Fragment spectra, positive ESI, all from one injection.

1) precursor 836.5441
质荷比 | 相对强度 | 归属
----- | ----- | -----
119.086 | 1 | 
131.086 | 2 | 
145.101 | 1 | 
159.117 | 1 | 
201.163 | 1 | 
267.268 | 3 | 
293.227 | 1 | 
311.237 | 2 | 
341.305 | 12 | C21H41O3+
354.300 | 4 | 
367.263 | 2 | 
385.274 | 9 | C25H37O3+
398.269 | 9 | C25H36NO3+
421.272 | 4 | 
508.304 | 4 | 
526.315 | 4 | 
552.273 | 1 | 
570.284 | 2 | 
649.463 | 6 | C38H66O6P+ (loss of C8H13NO4)
651.534 | 100 | 
652.610 | 11 | 
652.829 | 3 | 
653.009 | 14 | 
653.217 | 12 | 
653.399 | 15 | 
653.591 | 10 | 
653.808 | 6 | 
653.985 | 1 | 
671.507 | 1 | 
695.505 | 10 | 
749.512 | 2 | 
812.529 | 2 | 
833.880 | 4 | 
836.545 | 45 | C46H79NO10P+ (precursor)
What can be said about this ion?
PS 40:6, C46H78NO10P, [M+H]+; phosphatidylserine by its class-specific fragments. Observed at 350 s.

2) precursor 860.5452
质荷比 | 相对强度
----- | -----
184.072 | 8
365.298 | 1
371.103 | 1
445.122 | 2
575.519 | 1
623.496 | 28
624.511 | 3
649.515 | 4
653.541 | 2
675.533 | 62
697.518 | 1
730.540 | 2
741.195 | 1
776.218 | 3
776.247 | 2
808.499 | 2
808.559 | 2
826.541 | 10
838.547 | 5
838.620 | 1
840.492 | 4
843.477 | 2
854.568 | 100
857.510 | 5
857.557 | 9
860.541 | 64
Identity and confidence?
PS 42:8, C48H78NO10P, [M+H]+; phosphatidylserine by its class-specific fragments. Observed at 330 s.

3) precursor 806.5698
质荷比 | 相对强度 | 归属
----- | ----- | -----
86.097 | 2 | C5H12N+
124.999 | 4 | C2H6O4P+
166.062 | 1 | 
184.072 | 31 | C5H15NO4P+
184.854 | 4 | 
184.965 | 1 | 
185.062 | 4 | 
185.167 | 2 | 
478.329 | 2 | C24H49NO6P+
496.340 | 4 | 
550.330 | 2 | C30H49NO6P+
568.341 | 1 | 
623.501 | 1 | 
804.002 | 14 | 
806.568 | 100 | C46H81NO8P+ (precursor)
What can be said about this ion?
[M+H]+ of PC 38:6, C46H80NO8P (rule-based lipid annotation). Observed at 362 s.

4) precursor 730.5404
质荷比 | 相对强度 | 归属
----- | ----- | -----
184.073 | 35 | C5H15NO4P+
264.271 | 1 | 
464.447 | 1 | 
692.524 | 8 | C37H75NO8P+ (loss of C3H2)
704.524 | 25 | C38H75NO8P+ (loss of C2H2)
728.213 | 1 | 
730.538 | 100 | C40H77NO8P+ (precursor)
Identity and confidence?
[M+H]+ of PC 32:2, C40H76NO8P (rule-based lipid annotation). Sum composition; the individual chains are not resolved. Observed at 328 s.

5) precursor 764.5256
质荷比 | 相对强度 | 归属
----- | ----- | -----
95.086 | 1 | 
117.070 | 1 | 
119.086 | 1 | 
131.086 | 2 | 
133.101 | 1 | 
145.101 | 2 | 
159.117 | 1 | 
173.132 | 1 | 
201.164 | 2 | 
239.237 | 5 | C16H31O+
282.280 | 3 | 
311.238 | 1 | 
313.274 | 9 | C19H37O3+
354.280 | 8 | C24H36NO+
367.268 | 1 | 
385.275 | 7 | C25H37O3+
393.241 | 1 | 
418.273 | 1 | 
436.284 | 3 | 
454.294 | 3 | 
508.283 | 1 | 
526.294 | 1 | 
579.535 | 35 | C37H71O4+ (loss of C6H4NO4P)
621.522 | 7 | C42H69O3+ (loss of CH6NO5P)
623.503 | 100 | C41H67O4+ (loss of C2H8NO4P)
624.558 | 12 | 
624.769 | 2 | 
624.945 | 13 | 
624.980 | 2 | 
625.150 | 11 | 
625.328 | 14 | 
625.517 | 10 | C41H69O4+ (loss of C2H6NO4P)
625.728 | 8 | 
625.901 | 1 | 
762.091 | 5 | 
764.524 | 41 | C43H75NO8P+ (precursor)
Best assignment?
Level 3: PE 38:6 | C43H74NO8P | [M+H]+. Sum composition; the individual chains are not resolved. Observed at 374 s.

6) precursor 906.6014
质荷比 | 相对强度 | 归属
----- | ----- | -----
86.098 | 1 | 
125.000 | 1 | C2H6O4P+
184.073 | 25 | C5H15NO4P+
184.856 | 1 | 
184.962 | 1 | 
185.168 | 1 | 
550.327 | 1 | 
578.360 | 1 | 
596.371 | 2 | 
627.538 | 2 | 
628.542 | 3 | 
629.543 | 5 | 
888.575 | 1 | 
889.572 | 1 | C54H82O8P+ (loss of NH3)
903.711 | 6 | 
906.601 | 100 | C54H85NO8P+ (precursor)
Identity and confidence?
[M+H]+ of PC 46:12, C54H84NO8P (rule-based lipid annotation). Observed at 355 s.

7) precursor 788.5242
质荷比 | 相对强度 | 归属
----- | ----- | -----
337.273 | 2 | 
354.277 | 1 | 
385.274 | 1 | 
577.520 | 24 | C37H69O4+
603.535 | 10 | C39H71O4+ (loss of C6H4NO4P)
645.440 | 2 | 
647.502 | 100 | 
749.537 | 1 | 
766.559 | 1 | 
786.007 | 2 | 
788.523 | 87 | C45H75NO8P+ (precursor)
Identity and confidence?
phosphatidylethanolamine; PE 40:8; C45H74NO8P; [M+H]+. Observed at 352 s.

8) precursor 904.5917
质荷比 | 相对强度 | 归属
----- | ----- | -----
341.307 | 8 | C21H41O3+
625.538 | 1 | 
627.536 | 100 | C41H71O4+
850.588 | 1 | 
887.568 | 26 | C47H84O13P+ (loss of NH3)
904.594 | 23 | C47H87NO13P+ (precursor)
Identity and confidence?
Fragments are those of a phosphatidylinositol. Mass fits PI 38:4, C47H83O13P, as [M+NH4]+. Sum composition; the individual chains are not resolved. Observed at 355 s.

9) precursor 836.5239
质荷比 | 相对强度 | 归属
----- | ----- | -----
117.070 | 2 | 
119.085 | 2 | 
129.070 | 1 | 
131.085 | 2 | 
133.101 | 2 | 
143.085 | 1 | 
145.101 | 2 | 
147.116 | 1 | 
157.101 | 1 | 
159.117 | 2 | 
161.132 | 1 | 
171.116 | 1 | 
173.132 | 1 | 
185.132 | 1 | 
201.163 | 2 | 
293.227 | 1 | 
311.238 | 1 | 
354.280 | 7 | C24H36NO+
367.264 | 1 | 
385.274 | 10 | C25H37O3+
508.284 | 3 | 
526.294 | 4 | 
651.533 | 2 | 
693.292 | 5 | 
695.502 | 100 | 
696.613 | 8 | 
696.844 | 2 | 
697.026 | 10 | 
697.226 | 3 | 
697.247 | 5 | 
697.430 | 9 | 
697.628 | 7 | 
697.851 | 4 | 
833.858 | 4 | 
836.522 | 55 | C49H75NO8P+ (precursor)
Annotation?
PE 44:12, C49H74NO8P, [M+H]+; phosphatidylethanolamine by its class-specific fragments. Observed at 337 s.

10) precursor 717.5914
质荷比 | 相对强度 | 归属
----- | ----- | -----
125.000 | 1 | 
184.073 | 75 | C5H15NO4P+
685.564 | 1 | 
699.580 | 8 | C40H80N2O5P+ (loss of H2O)
703.576 | 15 | C39H80N2O6P+ (loss of CH2)
717.590 | 100 | C40H82N2O6P+ (precursor)
What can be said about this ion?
Fragments are those of a sphingomyelin. Mass fits SM 35:1;O2, C40H81N2O6P, as [M+H]+. Observed at 341 s.

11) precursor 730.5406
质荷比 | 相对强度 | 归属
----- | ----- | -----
125.000 | 2 | 
184.073 | 100 | C5H15NO4P+
185.076 | 12 | 
601.517 | 2 | 
686.567 | 2 | 
704.579 | 53 | 
712.585 | 2 | 
728.253 | 1 | 
What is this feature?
PC 32:2, C40H76NO8P, [M+H]+; phosphatidylcholine by its class-specific fragments. Observed at 351 s.

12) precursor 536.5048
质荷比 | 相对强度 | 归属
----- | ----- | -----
250.253 | 6 | C17H32N+
256.265 | 1 | 
262.252 | 74 | C18H32N+
280.263 | 10 | C18H34NO+
488.481 | 2 | 
500.482 | 9 | C34H62NO+ (loss of 2 H2O)
518.493 | 100 | C34H64NO2+ (loss of H2O)
536.503 | 19 | C34H66NO3+ (precursor)
What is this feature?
Likely formula C34H65NO3 ([M+H]+, ion C34H66NO3+). Likely class: Sphingolipids. Estimated probability 1.00. Observed at 376 s.

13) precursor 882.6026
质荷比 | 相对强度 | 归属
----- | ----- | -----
125.001 | 1 | 
184.073 | 39 | C5H15NO4P+
522.356 | 1 | 
649.521 | 1 | 
697.518 | 3 | 
782.569 | 2 | 
832.587 | 53 | C48H83NO8P+ (loss of C4H2)
879.785 | 1 | 
882.601 | 100 | C52H85NO8P+ (precursor)
Annotation?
[M+H]+ of PC 44:10, C52H84NO8P (rule-based lipid annotation). Observed at 368 s.

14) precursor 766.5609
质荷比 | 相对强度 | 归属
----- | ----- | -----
184.073 | 3 | 
339.289 | 2 | 
575.680 | 2 | 
577.518 | 100 | C37H69O4+ (loss of C3H12NO6P)
623.500 | 1 | 
706.541 | 16 | C38H77NO8P+ (loss of C2H4O2)
708.545 | 5 | 
749.533 | 18 | C40H78O10P+ (loss of NH3)
763.507 | 1 | 
764.583 | 4 | 
766.560 | 21 | C40H81NO10P+ (precursor)
Annotation?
phosphatidylglycerol (or its isomer BMP); PG 34:1; C40H77O10P; [M+NH4]+. Observed at 352 s.

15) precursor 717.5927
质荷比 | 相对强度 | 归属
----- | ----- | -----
60.083 | 1 | 
86.097 | 3 | C5H12N+
104.107 | 1 | 
125.000 | 7 | C2H6O4P+
166.062 | 1 | 
184.073 | 52 | C5H15NO4P+
184.855 | 7 | 
184.875 | 1 | 
184.968 | 3 | 
185.064 | 7 | 
185.167 | 5 | 
264.269 | 2 | 
516.514 | 2 | 
534.526 | 1 | 
640.506 | 2 | 
681.476 | 2 | 
682.482 | 2 | 
698.504 | 1 | 
699.581 | 21 | C40H80N2O5P+ (loss of H2O)
715.308 | 8 | 
717.590 | 100 | C40H82N2O6P+ (precursor)
What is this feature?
SM 35:1;O2, C40H81N2O6P, [M+H]+; sphingomyelin by its class-specific fragments. Only the total of carbons and double bonds is known. Observed at 366 s.

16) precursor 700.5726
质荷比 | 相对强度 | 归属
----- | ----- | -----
119.085 | 8 | C9H11+
120.090 | 3 | 
121.093 | 1 | 
247.242 | 1 | 
252.267 | 3 | 
252.279 | 1 | 
264.269 | 46 | C18H34N+
265.247 | 1 | 
282.282 | 7 | 
444.334 | 1 | 
490.509 | 2 | 
502.497 | 11 | C34H64NO+ (loss of C6H14O7)
520.512 | 47 | 
538.517 | 5 | C34H68NO3+ (loss of C6H10O5)
682.562 | 100 | C40H76NO7+ (loss of H2O)
683.466 | 4 | 
683.495 | 5 | 
700.579 | 30 | C40H78NO8+ (precursor)
Identity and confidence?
[M+H]+ of HexCer 18:1;O2/16:0, C40H77NO8 (rule-based lipid annotation). Double-bond positions are not determined. Observed at 369 s.

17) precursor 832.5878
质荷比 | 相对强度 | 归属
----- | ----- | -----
86.097 | 1 | 
124.999 | 2 | C2H6O4P+
184.072 | 38 | C5H15NO4P+
184.855 | 1 | 
184.960 | 2 | 
185.167 | 1 | 
504.345 | 1 | 
522.356 | 1 | 
550.327 | 1 | 
568.336 | 1 | 
649.516 | 1 | 
782.572 | 2 | 
829.932 | 5 | 
832.583 | 100 | C48H83NO8P+ (precursor)
Identity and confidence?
[M+H]+ of PC 40:7, C48H82NO8P (rule-based lipid annotation). Sum composition; the individual chains are not resolved. Possibly an in-source product of scan 13. Observed at 368 s.

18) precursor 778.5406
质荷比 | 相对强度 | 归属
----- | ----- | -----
184.073 | 51 | C5H15NO4P+
579.537 | 2 | 
623.504 | 100 | 
633.523 | 45 | 
637.516 | 3 | 
716.565 | 2 | 
720.549 | 20 | 
774.542 | 61 | 
Annotation?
[M+H]+ of PC 36:6, C44H76NO8P (rule-based lipid annotation). Observed at 375 s.

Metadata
Organism: Mus musculus
Time: 1 year old
Method: QTOF positive mode
Material: retinal tissue
Sex: female
Data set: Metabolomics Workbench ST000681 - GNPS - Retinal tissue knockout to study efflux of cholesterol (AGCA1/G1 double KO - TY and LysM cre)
